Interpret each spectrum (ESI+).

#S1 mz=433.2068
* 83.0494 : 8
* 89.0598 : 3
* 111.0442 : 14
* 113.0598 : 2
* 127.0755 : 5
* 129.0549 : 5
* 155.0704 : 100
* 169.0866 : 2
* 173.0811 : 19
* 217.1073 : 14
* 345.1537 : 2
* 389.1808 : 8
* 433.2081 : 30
Composition C20H33O10+; not identified further. Class: Carboxylic acids and derivatives. RT = 7.6 min.
Annotated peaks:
83.0494 C5H7O+
111.0442 C6H7O2+
127.0755 C7H11O2+
129.0549 C6H9O3+
155.0704 C8H11O3+
173.0811 C8H13O4+
217.1073 C10H17O5+
389.1808 C18H29O9+ loss of C2H4O
433.2081 C20H33O10+ (precursor)

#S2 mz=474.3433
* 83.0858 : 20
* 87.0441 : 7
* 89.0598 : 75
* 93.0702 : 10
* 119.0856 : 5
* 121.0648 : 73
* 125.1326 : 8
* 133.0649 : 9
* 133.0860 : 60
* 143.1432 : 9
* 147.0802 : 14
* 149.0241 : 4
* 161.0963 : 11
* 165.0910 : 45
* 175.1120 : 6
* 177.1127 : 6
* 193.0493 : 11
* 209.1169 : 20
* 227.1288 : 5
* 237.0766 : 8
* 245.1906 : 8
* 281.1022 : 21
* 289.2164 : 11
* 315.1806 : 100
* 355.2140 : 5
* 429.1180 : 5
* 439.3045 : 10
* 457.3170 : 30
C25H48NO7+; most likely C25H44O7 as [M+NH4]+. No structure assigned. Class: Benzene and substituted derivatives. RT = 9.2 min.
Annotated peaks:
83.0858 C6H11+
87.0441 C4H7O2+
93.0702 C7H9+
119.0856 C9H11+
121.0648 C8H9O+
125.1326 C9H17+
133.0649 C9H9O+
143.1432 C9H19O+
147.0802 C10H11O+
149.0241 C8H5O3+
161.0963 C11H13O+
165.0910 C10H13O2+
175.1120 C12H15O+
193.0493 C10H9O4+
209.1169 C12H17O3+
227.1288 C12H19O4+
237.0766 C12H13O5+
245.1906 C17H25O+
315.1806 C16H27O6+
439.3045 C25H43O6+ loss of H2O + NH3
457.3170 C25H45O7+ loss of NH3

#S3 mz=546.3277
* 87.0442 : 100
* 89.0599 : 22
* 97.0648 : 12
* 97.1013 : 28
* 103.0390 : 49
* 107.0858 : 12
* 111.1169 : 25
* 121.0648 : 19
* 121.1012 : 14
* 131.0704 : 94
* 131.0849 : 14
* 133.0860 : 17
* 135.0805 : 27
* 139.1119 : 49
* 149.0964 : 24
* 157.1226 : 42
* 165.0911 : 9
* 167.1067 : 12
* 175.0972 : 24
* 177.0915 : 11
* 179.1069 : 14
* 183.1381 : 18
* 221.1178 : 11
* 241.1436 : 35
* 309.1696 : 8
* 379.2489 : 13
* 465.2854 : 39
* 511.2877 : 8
C27H48NO10+; most likely C27H44O10 as [M+NH4]+. No structure assigned. RT = 9.2 min.
Annotated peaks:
87.0442 C4H7O2+
89.0599 C4H9O2+
97.0648 C6H9O+
97.1013 C7H13+
103.0390 C4H7O3+
107.0858 C8H11+
111.1169 C8H15+
121.0648 C8H9O+
121.1012 C9H13+
131.0704 C6H11O3+
131.0849 C10H11+
133.0860 C6H13O3+
135.0805 C9H11O+
139.1119 C9H15O+
149.0964 C10H13O+
157.1226 C9H17O2+
165.0911 C10H13O2+
167.1067 C10H15O2+
175.0972 C8H15O4+
177.0915 C11H13O2+
179.1069 C11H15O2+
183.1381 C11H19O2+
221.1178 C13H17O3+
241.1436 C13H21O4+
309.1696 C17H25O5+
379.2489 C22H35O5+
465.2854 C26H41O7+ loss of CH7NO3

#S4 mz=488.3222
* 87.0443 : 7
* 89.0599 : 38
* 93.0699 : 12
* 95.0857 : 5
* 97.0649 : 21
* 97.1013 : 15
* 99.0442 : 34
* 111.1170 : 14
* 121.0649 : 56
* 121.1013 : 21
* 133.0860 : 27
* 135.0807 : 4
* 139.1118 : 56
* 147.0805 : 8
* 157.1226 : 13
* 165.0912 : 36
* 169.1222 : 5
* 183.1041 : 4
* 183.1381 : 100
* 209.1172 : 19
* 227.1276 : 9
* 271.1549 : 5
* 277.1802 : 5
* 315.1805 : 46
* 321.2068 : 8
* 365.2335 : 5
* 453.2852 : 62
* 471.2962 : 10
C25H46NO8+; most likely C25H42O8 as [M+NH4]+. No structure assigned. RT = 9.0 min.
Annotated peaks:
87.0443 C4H7O2+
89.0599 C4H9O2+
93.0699 C7H9+
95.0857 C7H11+
97.0649 C6H9O+
97.1013 C7H13+
99.0442 C5H7O2+
111.1170 C8H15+
121.0649 C8H9O+
121.1013 C9H13+
133.0860 C6H13O3+
139.1118 C9H15O+
147.0805 C10H11O+
157.1226 C9H17O2+
165.0912 C10H13O2+
169.1222 C10H17O2+
183.1381 C11H19O2+
209.1172 C12H17O3+
227.1276 C12H19O4+
271.1549 C14H23O5+
315.1805 C16H27O6+
453.2852 C25H41O7+ loss of H2O + NH3
471.2962 C25H43O8+ loss of NH3

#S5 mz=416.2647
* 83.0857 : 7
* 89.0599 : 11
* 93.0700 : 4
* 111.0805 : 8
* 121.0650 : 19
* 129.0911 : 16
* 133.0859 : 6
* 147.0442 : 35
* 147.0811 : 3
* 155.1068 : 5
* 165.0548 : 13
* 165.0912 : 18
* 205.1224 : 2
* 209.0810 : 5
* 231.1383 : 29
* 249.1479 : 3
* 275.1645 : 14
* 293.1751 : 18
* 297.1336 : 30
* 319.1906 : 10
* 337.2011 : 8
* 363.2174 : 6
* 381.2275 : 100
C21H38NO7+; most likely C21H34O7 as [M+NH4]+. No structure assigned. Class: Organooxygen compounds. RT = 7.7 min.
Annotated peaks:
83.0857 C6H11+
89.0599 C4H9O2+
93.0700 C7H9+
111.0805 C7H11O+
121.0650 C8H9O+
129.0911 C7H13O2+
133.0859 C6H13O3+
147.0442 C9H7O2+
155.1068 C9H15O2+
165.0548 C9H9O3+
165.0912 C10H13O2+
209.0810 C11H13O4+
319.1906 C19H27O4+ loss of C2H11NO3
337.2011 C19H29O5+ loss of C2H9NO2
363.2174 C21H31O5+ loss of 2 H2O + NH3
381.2275 C21H33O6+ loss of H2O + NH3

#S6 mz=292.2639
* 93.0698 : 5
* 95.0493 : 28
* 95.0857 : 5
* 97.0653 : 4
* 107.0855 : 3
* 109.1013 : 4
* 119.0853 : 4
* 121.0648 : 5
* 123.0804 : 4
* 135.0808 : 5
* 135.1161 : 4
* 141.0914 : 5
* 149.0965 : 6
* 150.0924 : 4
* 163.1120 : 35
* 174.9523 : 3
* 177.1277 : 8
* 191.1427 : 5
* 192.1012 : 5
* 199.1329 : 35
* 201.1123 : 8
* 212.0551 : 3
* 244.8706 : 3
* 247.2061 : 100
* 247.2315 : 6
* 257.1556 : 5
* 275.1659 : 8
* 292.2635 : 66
Composition C19H34NO+; not identified further. RT = 9.1 min.
Annotated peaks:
93.0698 C7H9+
95.0493 C6H7O+
95.0857 C7H11+
97.0653 C6H9O+
119.0853 C9H11+
121.0648 C8H9O+
135.0808 C9H11O+
149.0965 C10H13O+
150.0924 C9H12NO+
163.1120 C11H15O+
177.1277 C12H17O+
191.1427 C13H19O+
247.2061 C17H27O+ loss of C2H7N
292.2635 C19H34NO+ (precursor)

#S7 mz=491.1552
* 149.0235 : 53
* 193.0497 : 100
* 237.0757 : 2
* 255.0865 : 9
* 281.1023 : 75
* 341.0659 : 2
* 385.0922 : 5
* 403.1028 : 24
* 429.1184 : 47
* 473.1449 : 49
Composition C24H27O11+; not identified further. Class: Carboxylic acids and derivatives. RT = 7.6 min.
Annotated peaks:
149.0235 C8H5O3+
193.0497 C10H9O4+
255.0865 C12H15O6+
281.1023 C14H17O6+
385.0922 C20H17O8+
403.1028 C20H19O9+ loss of C4H8O2
429.1184 C22H21O9+ loss of C2H6O2
473.1449 C24H25O10+ loss of H2O

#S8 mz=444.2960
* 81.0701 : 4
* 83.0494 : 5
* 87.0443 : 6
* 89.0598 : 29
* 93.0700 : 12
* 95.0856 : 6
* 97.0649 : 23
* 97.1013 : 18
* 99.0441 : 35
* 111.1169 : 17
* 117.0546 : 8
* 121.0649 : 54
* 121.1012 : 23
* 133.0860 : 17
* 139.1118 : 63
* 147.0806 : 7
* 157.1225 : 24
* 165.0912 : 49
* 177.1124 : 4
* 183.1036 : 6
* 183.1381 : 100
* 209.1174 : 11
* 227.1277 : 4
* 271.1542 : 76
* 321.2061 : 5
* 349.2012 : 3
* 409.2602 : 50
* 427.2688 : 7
C23H42NO7+; most likely C23H38O7 as [M+NH4]+. No structure assigned. RT = 9.0 min.
Annotated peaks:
83.0494 C5H7O+
87.0443 C4H7O2+
89.0598 C4H9O2+
93.0700 C7H9+
95.0856 C7H11+
97.0649 C6H9O+
97.1013 C7H13+
99.0441 C5H7O2+
111.1169 C8H15+
117.0546 C5H9O3+
121.0649 C8H9O+
121.1012 C9H13+
133.0860 C6H13O3+
139.1118 C9H15O+
147.0806 C10H11O+
157.1225 C9H17O2+
165.0912 C10H13O2+
183.1381 C11H19O2+
209.1174 C12H17O3+
271.1542 C14H23O5+
409.2602 C23H37O6+ loss of H2O + NH3
427.2688 C23H39O7+ loss of NH3

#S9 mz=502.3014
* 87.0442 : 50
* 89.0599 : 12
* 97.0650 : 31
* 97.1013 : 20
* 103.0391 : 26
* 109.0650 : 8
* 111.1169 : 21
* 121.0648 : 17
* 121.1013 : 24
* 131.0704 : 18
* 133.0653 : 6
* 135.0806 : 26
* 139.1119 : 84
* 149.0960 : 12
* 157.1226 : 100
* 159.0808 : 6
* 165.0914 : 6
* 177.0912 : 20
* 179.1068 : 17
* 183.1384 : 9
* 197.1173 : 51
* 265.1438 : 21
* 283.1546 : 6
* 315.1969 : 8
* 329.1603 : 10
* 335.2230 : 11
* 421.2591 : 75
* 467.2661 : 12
C25H44NO9+; most likely C25H40O9 as [M+NH4]+. No structure assigned. RT = 9.1 min.
Annotated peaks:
87.0442 C4H7O2+
89.0599 C4H9O2+
97.0650 C6H9O+
97.1013 C7H13+
103.0391 C4H7O3+
109.0650 C7H9O+
111.1169 C8H15+
121.0648 C8H9O+
121.1013 C9H13+
131.0704 C6H11O3+
133.0653 C9H9O+
135.0806 C9H11O+
139.1119 C9H15O+
149.0960 C10H13O+
157.1226 C9H17O2+
159.0808 C11H11O+
165.0914 C10H13O2+
177.0912 C11H13O2+
179.1068 C11H15O2+
183.1384 C11H19O2+
197.1173 C11H17O3+
265.1438 C15H21O4+
283.1546 C15H23O5+
329.1603 C16H25O7+
335.2230 C20H31O4+
421.2591 C24H37O6+ loss of CH7NO3

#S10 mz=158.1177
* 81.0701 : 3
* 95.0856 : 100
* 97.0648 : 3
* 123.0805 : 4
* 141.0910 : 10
Composition C8H16NO2+; not identified further. RT = 7.2 min.
Annotated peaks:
95.0856 C7H11+ loss of CH5NO2
141.0910 C8H13O2+ loss of NH3

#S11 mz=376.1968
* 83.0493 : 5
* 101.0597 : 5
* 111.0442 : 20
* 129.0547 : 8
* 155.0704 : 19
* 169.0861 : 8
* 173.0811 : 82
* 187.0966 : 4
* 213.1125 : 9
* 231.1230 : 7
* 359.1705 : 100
C17H30NO8+; most likely C17H26O8 as [M+NH4]+. No structure assigned. RT = 8.4 min.
Annotated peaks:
83.0493 C5H7O+
101.0597 C5H9O2+
111.0442 C6H7O2+
129.0547 C6H9O3+
155.0704 C8H11O3+
169.0861 C9H13O3+
173.0811 C8H13O4+
187.0966 C9H15O4+
213.1125 C11H17O4+
231.1230 C11H19O5+
359.1705 C17H27O8+ loss of NH3

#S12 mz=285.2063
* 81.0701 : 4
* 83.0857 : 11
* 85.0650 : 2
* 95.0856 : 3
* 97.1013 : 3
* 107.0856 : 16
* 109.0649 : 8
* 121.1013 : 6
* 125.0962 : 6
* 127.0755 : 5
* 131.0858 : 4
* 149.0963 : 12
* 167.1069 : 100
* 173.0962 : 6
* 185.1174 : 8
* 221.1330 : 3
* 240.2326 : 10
Composition C16H29O4+; not identified further. RT = 8.9 min.
Annotated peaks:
81.0701 C6H9+
83.0857 C6H11+
107.0856 C8H11+
109.0649 C7H9O+
121.1013 C9H13+
125.0962 C8H13O+
127.0755 C7H11O2+
149.0963 C10H13O+
167.1069 C10H15O2+
185.1174 C10H17O3+

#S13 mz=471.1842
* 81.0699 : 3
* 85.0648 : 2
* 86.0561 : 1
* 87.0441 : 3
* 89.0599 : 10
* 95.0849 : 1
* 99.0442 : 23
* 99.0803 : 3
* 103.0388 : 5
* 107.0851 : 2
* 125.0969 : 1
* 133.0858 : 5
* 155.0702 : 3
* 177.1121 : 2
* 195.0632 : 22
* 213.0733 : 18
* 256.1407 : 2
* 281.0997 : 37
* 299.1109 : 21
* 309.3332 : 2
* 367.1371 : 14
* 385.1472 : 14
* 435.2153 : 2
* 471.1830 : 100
C20H32NaO11+; most likely C20H32O11 as [M+Na]+. No structure assigned. Class: Carboxylic acids and derivatives. RT = 7.4 min.
Annotated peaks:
81.0699 C6H9+
85.0648 C5H9O+
87.0441 C4H7O2+
89.0599 C4H9O2+
99.0442 C5H7O2+
99.0803 C6H11O+
103.0388 C4H7O3+
107.0851 C8H11+
125.0969 C8H13O+
133.0858 C6H13O3+
155.0702 C8H11O3+
177.1121 C8H17O4+
195.0632 C8H12NaO4+
213.0733 C8H14NaO5+
281.0997 C12H18NaO6+
299.1109 C12H20NaO7+
367.1371 C16H24NaO8+
385.1472 C16H26NaO9+ loss of C4H6O2
471.1830 C20H32NaO11+ (precursor)
Candidates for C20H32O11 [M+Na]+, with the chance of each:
0.43 CC(O)CC(=O)OC(C)CC(=O)OC(C)CC(=O)OC(C)CC(=O)OC(C)CC(=O)O
0.03 COCOC(C=CC(=O)O)C(C)OC(=O)C=CC(OCOC)C(C)OC(=O)CC(C)O
0.54 not listed

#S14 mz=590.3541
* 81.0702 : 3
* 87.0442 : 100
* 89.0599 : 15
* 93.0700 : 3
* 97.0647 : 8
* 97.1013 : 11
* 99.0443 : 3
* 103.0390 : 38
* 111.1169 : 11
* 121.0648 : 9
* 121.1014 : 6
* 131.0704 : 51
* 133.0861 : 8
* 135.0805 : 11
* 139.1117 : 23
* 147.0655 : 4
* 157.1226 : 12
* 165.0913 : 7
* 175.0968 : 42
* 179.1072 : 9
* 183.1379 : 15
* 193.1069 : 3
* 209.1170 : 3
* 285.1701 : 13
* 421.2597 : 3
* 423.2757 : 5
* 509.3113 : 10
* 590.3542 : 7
C29H52NO11+; most likely C29H48O11 as [M+NH4]+. No structure assigned. RT = 9.2 min.
Annotated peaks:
87.0442 C4H7O2+
89.0599 C4H9O2+
97.0647 C6H9O+
97.1013 C7H13+
103.0390 C4H7O3+
111.1169 C8H15+
121.0648 C8H9O+
121.1014 C9H13+
131.0704 C6H11O3+
133.0861 C6H13O3+
135.0805 C9H11O+
139.1117 C9H15O+
157.1226 C9H17O2+
165.0913 C10H13O2+
175.0968 C8H15O4+
179.1072 C11H15O2+
183.1379 C11H19O2+
285.1701 C15H25O5+
423.2757 C24H39O6+
509.3113 C28H45O8+ loss of CH7NO3
590.3542 C29H52NO11+ (precursor)

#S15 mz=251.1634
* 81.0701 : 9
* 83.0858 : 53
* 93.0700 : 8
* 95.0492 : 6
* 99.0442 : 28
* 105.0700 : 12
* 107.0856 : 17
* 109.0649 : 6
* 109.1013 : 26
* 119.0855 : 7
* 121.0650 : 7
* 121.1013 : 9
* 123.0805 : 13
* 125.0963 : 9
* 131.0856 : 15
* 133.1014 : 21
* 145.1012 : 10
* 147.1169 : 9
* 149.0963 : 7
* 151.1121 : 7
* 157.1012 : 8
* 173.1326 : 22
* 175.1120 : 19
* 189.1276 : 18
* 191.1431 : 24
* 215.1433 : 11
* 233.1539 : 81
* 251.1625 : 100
No annotation. RT = 7.2 min

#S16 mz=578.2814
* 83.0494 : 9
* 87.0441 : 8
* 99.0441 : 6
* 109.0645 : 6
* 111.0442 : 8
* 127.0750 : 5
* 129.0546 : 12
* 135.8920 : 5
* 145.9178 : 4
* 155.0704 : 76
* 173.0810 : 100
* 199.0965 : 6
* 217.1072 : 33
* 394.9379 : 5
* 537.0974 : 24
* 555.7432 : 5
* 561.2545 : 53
C26H44NO13+; most likely C26H40O13 as [M+NH4]+. No structure assigned. Class: Carboxylic acids and derivatives. RT = 9.2 min.
Annotated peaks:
83.0494 C5H7O+
87.0441 C4H7O2+
99.0441 C5H7O2+
109.0645 C7H9O+
111.0442 C6H7O2+
127.0750 C7H11O2+
129.0546 C6H9O3+
155.0704 C8H11O3+
173.0810 C8H13O4+
199.0965 C10H15O4+
217.1072 C10H17O5+
561.2545 C26H41O13+ loss of NH3

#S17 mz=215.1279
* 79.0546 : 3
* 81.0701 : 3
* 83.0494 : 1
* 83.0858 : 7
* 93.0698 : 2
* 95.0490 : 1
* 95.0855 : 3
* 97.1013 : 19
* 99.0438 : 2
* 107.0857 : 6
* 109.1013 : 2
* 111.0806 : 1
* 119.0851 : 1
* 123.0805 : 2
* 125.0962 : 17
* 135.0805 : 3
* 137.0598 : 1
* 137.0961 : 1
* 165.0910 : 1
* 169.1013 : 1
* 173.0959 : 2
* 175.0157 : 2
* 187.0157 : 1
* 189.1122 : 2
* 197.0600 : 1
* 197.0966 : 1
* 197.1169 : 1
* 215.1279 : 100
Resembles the [M+H]+ spectrum of Azelaic acid (O=C(O)CCCCCCCC(=O)O, m/z 189.1121); the precursor differs by +C2H2. Likely C11H18O4, observed as [M+H]+. Treat the relationship as a lead only. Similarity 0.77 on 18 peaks. RT = 7.1 min.
Annotated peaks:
79.0546 C6H7+
81.0701 C6H9+
83.0494 C5H7O+
83.0858 C6H11+
93.0698 C7H9+
95.0490 C6H7O+
95.0855 C7H11+
97.1013 C7H13+
99.0438 C5H7O2+
107.0857 C8H11+
109.1013 C8H13+
111.0806 C7H11O+
119.0851 C9H11+ loss of C2H8O4
125.0962 C8H13O+ loss of C3H6O3
135.0805 C9H11O+ loss of C2H8O3
137.0961 C9H13O+ loss of C2H6O3
189.1122 C9H17O4+ loss of C2H2
197.1169 C11H17O3+ loss of H2O
215.1279 C11H19O4+ (precursor)

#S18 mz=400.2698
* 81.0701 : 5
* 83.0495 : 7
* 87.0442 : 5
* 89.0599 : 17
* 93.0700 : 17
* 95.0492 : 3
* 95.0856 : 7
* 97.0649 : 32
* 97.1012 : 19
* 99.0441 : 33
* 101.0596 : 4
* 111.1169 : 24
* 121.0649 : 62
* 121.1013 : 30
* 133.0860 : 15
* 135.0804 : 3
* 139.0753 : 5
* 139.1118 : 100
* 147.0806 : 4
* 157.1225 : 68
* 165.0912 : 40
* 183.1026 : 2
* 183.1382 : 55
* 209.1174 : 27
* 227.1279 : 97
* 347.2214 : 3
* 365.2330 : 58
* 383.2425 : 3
C21H38NO6+; most likely C21H34O6 as [M+NH4]+. No structure assigned. RT = 8.9 min.
Annotated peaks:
81.0701 C6H9+
83.0495 C5H7O+
87.0442 C4H7O2+
93.0700 C7H9+
95.0856 C7H11+
97.0649 C6H9O+
97.1012 C7H13+
99.0441 C5H7O2+
111.1169 C8H15+
121.0649 C8H9O+
121.1013 C9H13+
139.0753 C8H11O2+
139.1118 C9H15O+
147.0806 C10H11O+
157.1225 C9H17O2+
165.0912 C10H13O2+
183.1382 C11H19O2+
209.1174 C12H17O3+
227.1279 C12H19O4+
365.2330 C21H33O5+ loss of H2O + NH3

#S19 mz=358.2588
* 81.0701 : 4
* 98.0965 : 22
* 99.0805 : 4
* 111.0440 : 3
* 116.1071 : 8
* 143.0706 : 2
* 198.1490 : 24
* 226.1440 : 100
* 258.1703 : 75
Best ion formula, uncertain: C19H36NO5+. RT = 8.5 min.
Annotated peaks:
98.0965 C6H12N+
99.0805 C6H11O+
116.1071 C6H14NO+
198.1490 C11H20NO2+
226.1440 C12H20NO3+
258.1703 C13H24NO4+

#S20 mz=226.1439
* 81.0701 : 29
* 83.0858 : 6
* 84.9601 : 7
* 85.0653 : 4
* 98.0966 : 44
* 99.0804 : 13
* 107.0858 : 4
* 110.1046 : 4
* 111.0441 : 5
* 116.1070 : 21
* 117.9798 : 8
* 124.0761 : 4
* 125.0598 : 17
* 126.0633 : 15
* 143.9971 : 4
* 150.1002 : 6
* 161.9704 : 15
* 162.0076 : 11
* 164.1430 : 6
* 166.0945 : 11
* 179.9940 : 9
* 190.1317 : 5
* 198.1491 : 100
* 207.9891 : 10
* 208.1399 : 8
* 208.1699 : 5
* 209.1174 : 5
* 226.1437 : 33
Composition C12H20NO3+; not identified further. RT = 7.2 min.
Annotated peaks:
81.0701 C6H9+
83.0858 C6H11+
85.0653 C5H9O+
98.0966 C6H12N+
99.0804 C6H11O+
107.0858 C8H11+
111.0441 C6H7O2+
116.1070 C6H14NO+
124.0761 C7H10NO+
125.0598 C7H9O2+
164.1430 C11H18N+ loss of CH2O3
198.1491 C11H20NO2+ loss of CO
209.1174 C12H17O3+ loss of NH3
226.1437 C12H20NO3+ (precursor)

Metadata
Source given for the study: environmental samples
Instrument: Q Exactive
Setting: coral reef
Material: reef water dissolved organic matter
Title: Moorea2021 Diel PearlJam Recharge
